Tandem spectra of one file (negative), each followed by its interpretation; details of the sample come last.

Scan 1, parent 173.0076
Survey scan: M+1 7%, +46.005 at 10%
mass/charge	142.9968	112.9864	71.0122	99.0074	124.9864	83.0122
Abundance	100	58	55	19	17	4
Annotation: [M-H]-, C6H6O6, O=C1OC(C(O)CO)C(=O)C1=O, Dehydroascorbic acid [level 2] No standard was run, so an isomer is possible. It comes off at 5.3 min. Energy setting: 30.

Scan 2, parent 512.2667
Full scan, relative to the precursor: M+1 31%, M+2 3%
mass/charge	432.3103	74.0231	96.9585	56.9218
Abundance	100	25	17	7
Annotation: C26H43NO7S, seen as [M-H]-; assigned to Sulfoglycolithocholic acid, CC(CCC(=O)NCC(=O)O)C1CCC2C3CCC4CC(OS(=O)(=O)O)CCC4(C)C3CCC12C. Likely class: Steroids and steroid derivatives. (p = 0.97). It comes off at 5.4 min. Energy setting: 30.
Structure candidates for C26H43NO7S [M-H]-, most likely first: Sulfoglycolithocholic acid, CC(CCC(=O)NCC(=O)O)C1CCC2C3CCC4CC(OS(=O)(=O)O)CCC4(C)C3CCC12C, p=0.97; something else, p=0.03

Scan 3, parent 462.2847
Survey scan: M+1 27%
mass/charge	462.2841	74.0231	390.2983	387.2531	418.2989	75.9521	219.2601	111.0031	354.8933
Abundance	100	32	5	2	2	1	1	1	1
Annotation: No annotation. It comes off at 5.4 min. Energy setting: 30.

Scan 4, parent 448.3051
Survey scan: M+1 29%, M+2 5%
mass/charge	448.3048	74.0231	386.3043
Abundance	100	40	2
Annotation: The ion is C26H42NO5-. (p = 1.00). It comes off at 5.4 min. Energy setting: 30.

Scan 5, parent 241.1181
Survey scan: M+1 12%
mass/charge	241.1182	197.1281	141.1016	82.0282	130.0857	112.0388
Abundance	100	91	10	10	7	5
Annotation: Ion C11H17N2O4-, likely [M-H]- of C11H18N2O4; structure open. (p = 1.00). It comes off at 5.4 min. Energy setting: 30.
Structure candidates for C11H18N2O4 [M-H]-, most likely first: Pyroglutamylleucine, CC(C)CC(NC(=O)C1CCC(=O)N1)C(=O)O, p=0.41; PyroglutamylIsoleucine, CCC(C)C(NC(=O)C1CCC(=O)N1)C(=O)O, p=0.28; 2-[(5-oxopyrrolidine-2-carbonyl)amino]hexanoic acid, CCCCC(NC(=O)C1CCC(=O)N1)C(=O)O, p=0.05; something else, p=0.26

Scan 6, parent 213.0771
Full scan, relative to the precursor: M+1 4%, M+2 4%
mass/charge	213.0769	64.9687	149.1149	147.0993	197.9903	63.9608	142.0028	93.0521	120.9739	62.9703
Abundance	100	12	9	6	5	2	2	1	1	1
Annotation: Not annotated. It comes off at 5.4 min. Energy setting: 30.

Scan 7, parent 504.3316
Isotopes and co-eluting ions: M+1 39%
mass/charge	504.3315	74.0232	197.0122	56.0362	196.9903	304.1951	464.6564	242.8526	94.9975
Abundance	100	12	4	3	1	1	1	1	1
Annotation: Unassigned. It comes off at 5.4 min. Energy setting: 30.

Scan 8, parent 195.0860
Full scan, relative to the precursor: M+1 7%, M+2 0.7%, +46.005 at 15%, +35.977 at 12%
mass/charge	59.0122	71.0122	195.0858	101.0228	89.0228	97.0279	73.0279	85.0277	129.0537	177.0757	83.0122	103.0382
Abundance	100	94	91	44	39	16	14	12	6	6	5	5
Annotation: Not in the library, but it fragments like Perseitol (OCC(O)C(O)C(O)C(O)C(O)CO) offset by -15.9949 = -O. Ion C7H15O6-, neutral C7H16O6. Probably one oxygen fewer (a deoxy form); the site is not known. It comes off at 5.4 min. Energy setting: 30.

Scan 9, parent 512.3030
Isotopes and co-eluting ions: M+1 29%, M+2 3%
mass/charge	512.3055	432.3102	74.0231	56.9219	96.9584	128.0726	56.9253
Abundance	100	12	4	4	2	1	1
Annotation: Not annotated. It comes off at 5.4 min. Energy setting: 30.

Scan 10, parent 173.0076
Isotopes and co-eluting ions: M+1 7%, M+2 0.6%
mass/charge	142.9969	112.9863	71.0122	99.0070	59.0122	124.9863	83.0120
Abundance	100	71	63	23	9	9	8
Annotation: [M-H]-, C6H6O6, C1(=O)C(=O)OC(C(O)CO)C1=O, Dehydroascorbic acid [level 2] No standard was run, so an isomer is possible. It comes off at 5.4 min. Energy setting: 30.

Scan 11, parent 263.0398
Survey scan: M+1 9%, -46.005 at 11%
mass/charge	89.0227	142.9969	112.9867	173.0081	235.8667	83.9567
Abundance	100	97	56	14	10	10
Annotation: The ion is C9H11O9-. (p = 0.96). It comes off at 5.4 min. Energy setting: 30.

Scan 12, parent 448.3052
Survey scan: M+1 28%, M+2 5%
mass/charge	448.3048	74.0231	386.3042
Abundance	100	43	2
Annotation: The ion is C26H42NO5-. Likely class: Steroids and steroid derivatives. (p = 1.00). It comes off at 5.4 min. Energy setting: 30.

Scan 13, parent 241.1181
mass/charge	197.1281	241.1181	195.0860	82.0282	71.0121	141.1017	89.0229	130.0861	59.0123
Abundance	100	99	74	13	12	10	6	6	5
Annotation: Ion C11H17N2O4-, likely [M-H]- of C11H18N2O4; structure open. (p = 0.93). It comes off at 5.4 min. Energy setting: 30.
Structure candidates for C11H18N2O4 [M-H]-, most likely first: Pyroglutamylleucine, CC(C)CC(NC(=O)C1CCC(=O)N1)C(=O)O, p=0.18; PyroglutamylIsoleucine, CCC(C)C(NC(=O)C1CCC(=O)N1)C(=O)O, p=0.04; something else, p=0.78

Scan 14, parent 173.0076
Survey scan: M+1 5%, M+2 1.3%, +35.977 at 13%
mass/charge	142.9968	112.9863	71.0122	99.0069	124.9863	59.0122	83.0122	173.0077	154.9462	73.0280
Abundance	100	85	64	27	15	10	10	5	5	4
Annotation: [M-H]-, C6H6O6, O=C1OC(C(O)CO)C(=O)C1=O, Dehydroascorbic acid [level 2]. It comes off at 5.5 min. Energy setting: 30.

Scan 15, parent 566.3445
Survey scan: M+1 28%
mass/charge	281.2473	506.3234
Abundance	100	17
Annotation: Level 3: LPC 18:1 | C26H52NO7P | [M+HCOO]-. It comes off at 5.5 min. Energy setting: 30.

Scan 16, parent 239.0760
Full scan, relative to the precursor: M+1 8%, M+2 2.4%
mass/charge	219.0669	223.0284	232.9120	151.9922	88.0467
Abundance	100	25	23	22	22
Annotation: Unassigned. It comes off at 5.5 min. Energy setting: 30.

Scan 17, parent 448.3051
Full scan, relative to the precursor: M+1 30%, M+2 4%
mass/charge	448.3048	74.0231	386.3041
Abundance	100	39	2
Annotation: The ion is C26H42NO5-. (p = 1.00). It comes off at 5.5 min. Energy setting: 30.

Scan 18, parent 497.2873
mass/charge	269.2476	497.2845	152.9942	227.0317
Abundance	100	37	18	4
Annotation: Unassigned. It comes off at 5.5 min. Energy setting: 30.

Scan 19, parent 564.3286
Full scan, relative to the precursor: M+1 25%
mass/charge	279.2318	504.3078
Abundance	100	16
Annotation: lysophosphatidylcholine; LPC 18:2; C26H50NO7P; [M+HCOO]-. The chain is known only by its carbons and double bonds. It comes off at 5.5 min. Energy setting: 30.

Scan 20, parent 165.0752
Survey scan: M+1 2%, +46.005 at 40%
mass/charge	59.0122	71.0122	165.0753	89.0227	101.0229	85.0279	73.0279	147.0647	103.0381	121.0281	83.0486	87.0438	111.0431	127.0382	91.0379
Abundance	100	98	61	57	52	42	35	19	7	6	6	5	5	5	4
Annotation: The ion is C6H13O5-. Likely class: Organooxygen compounds. (p = 1.00). It comes off at 5.5 min. Energy setting: 30.

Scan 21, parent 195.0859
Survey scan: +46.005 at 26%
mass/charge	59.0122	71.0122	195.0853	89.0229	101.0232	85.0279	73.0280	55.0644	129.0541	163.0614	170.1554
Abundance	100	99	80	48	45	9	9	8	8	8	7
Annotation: Ion C7H15O6-, likely [M-H]- of C7H16O6; structure open. (p = 0.99). It comes off at 5.5 min. Energy setting: 30.
Structure candidates for C7H16O6 [M-H]-, most likely first: 5-methoxyhexane-1,2,3,4,6-pentol, COC(CO)C(O)C(O)C(O)CO, p=0.07; heptane-1,2,3,4,5,6-hexaol, CC(O)C(O)C(O)C(O)C(O)CO, p=0.04; 2-methylhexane-1,2,3,4,5,6-hexol, CC(O)(CO)C(O)C(O)C(O)CO, p=0.03; something else, p=0.86

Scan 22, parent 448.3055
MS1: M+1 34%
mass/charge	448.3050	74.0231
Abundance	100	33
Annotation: The ion is C26H42NO5-. Likely class: Steroids and steroid derivatives. (p = 0.99). It comes off at 5.5 min. Energy setting: 30.

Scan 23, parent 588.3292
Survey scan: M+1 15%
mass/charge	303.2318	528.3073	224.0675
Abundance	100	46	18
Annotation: Fragments are those of a lysophosphatidylcholine. Mass fits LPC 20:4, C28H50NO7P, as [M+HCOO]-. Double-bond position and branching are not determined. It comes off at 5.6 min. Energy setting: 30.

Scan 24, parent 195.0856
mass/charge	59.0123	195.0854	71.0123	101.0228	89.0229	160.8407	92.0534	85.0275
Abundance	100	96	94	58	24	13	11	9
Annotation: Ion C7H15O6-, likely [M-H]- of C7H16O6; structure open. (p = 0.99). It comes off at 5.6 min. Energy setting: 30.
Structure candidates for C7H16O6 [M-H]-, most likely first: 5-methoxyhexane-1,2,3,4,6-pentol, COC(CO)C(O)C(O)C(O)CO, p=0.07; heptane-1,2,3,4,5,6-hexaol, CC(O)C(O)C(O)C(O)C(O)CO, p=0.04; 2-methylhexane-1,2,3,4,5,6-hexol, CC(O)(CO)C(O)C(O)C(O)CO, p=0.03; something else, p=0.86

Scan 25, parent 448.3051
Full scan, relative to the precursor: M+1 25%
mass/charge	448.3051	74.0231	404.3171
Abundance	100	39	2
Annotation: The ion is C26H42NO5-. (p = 1.00). It comes off at 5.6 min. Energy setting: 30.

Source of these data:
Instrument: Thermo Q Exactive Plus Orbitrap
Study design: Jejunal lumen fluid was sampled from one human subject at about 30 minute intervals over 8 hours. Metabolite profiles across time give insight into gastrointestinal function, with diet and acetaminophen intake recorded.
Method: HILIC, negative mode
Run type: pooled QC
This injection: material: Jejunum
Title: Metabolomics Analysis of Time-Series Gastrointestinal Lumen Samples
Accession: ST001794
